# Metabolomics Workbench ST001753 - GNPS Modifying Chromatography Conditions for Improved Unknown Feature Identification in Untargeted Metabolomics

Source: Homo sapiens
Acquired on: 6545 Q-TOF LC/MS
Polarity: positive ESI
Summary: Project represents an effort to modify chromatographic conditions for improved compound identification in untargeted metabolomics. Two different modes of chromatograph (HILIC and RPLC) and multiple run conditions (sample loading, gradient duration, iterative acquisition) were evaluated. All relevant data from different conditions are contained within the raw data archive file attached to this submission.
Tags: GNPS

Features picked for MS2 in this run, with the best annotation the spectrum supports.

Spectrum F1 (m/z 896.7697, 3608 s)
67.053 4
83.085 7 <C6H11+>
93.071 5
109.101 5 <C8H13+>
125.098 4
135.115 6
179.141 9
180.146 5
226.949 4
249.213 5
259.207 6
261.222 5
263.238 6
277.215 16 <C18H29O2+>
278.223 5 <C18H30O2+•>
289.256 4
295.240 4 <C22H31+>
549.483 8
573.488 8 <C37H65O4+>
575.503 32 <C37H67O4+>
576.506 6
597.488 27 <C39H65O4+>
598.485 5
599.501 31 <C39H67O4+>
600.502 7
601.520 35 <C39H69O4+>
602.517 36
603.529 19
613.480 6 <C39H65O5+>
614.480 33
615.492 15
616.501 25
623.502 12 <C41H67O4+>
879.745 23 <C57H99O6+ (NH3 lost)>
880.745 8 <C57H100O6+•>
896.763 100 <C57H102NO6+ (precursor)>
Assignment: Level 3: TG 54:6 | C57H98O6 | [M+NH4]+. Only the total of carbons and double bonds is known.

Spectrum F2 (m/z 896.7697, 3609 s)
99.082 4
119.086 5 <C9H11+>
179.144 7 <C12H19O+>
241.195 4 <C18H25+>
259.205 4 <C18H27O+>
261.219 5
263.236 5 <C18H31O+>
269.224 4
277.214 29 <C18H29O2+>
278.217 9
287.238 7
317.242 5
335.255 5
337.270 5
339.287 4 <C21H39O3+>
549.489 12
573.484 12 <C37H65O4+>
575.504 29
577.518 6 <C37H69O4+>
597.486 26 <C39H65O4+>
598.499 7
599.499 34
600.504 8
601.518 45 <C39H69O4+>
602.522 32
603.532 12 <C39H71O4+>
613.475 12
614.487 30 <C39H66O5+•>
615.495 11 <C39H67O5+>
616.502 23 <C39H68O5+•>
623.503 24 <C41H67O4+>
624.504 5
625.519 6 <C41H69O4+>
861.729 4 <C57H97O5+ (H2O + NH3 lost)>
879.737 36 <C57H99O6+ (NH3 lost)>
896.764 100 <C57H102NO6+ (precursor)>
Assignment: Ion formula C57H102NO6+; adduct and structure open. Class: Glycerolipids. Confidence 0.98.

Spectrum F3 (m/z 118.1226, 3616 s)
44.050 100 <C2H6N+ (C4H10O lost)>
45.034 43 <C2H5O+ (C4H11N lost)>
46.065 7 <C2H8N+ (C4H8O lost)>
57.941 3
58.065 21 <C3H8N+ (C3H8O lost)>
59.074 6
59.930 3
61.928 6
67.934 11
68.933 4
70.065 2 <C4H8N+ (C2H8O lost)>
71.928 3
72.081 65 <C4H10N+ (C2H6O lost)>
72.937 4
74.096 29 <C4H12N+ (C2H4O lost)>
85.937 4
90.091 6
91.053 4
98.096 2
100.112 44 <C6H14N+ (H2O lost)>
118.123 27 <C6H16NO+ (precursor)>
Assignment: [M+H]+, C6H15NO, C(C)N(CC)CCO, N,N-Diethylethanolamine [level 2]. (Organic nitrogen compounds / Organonitrogen compounds)
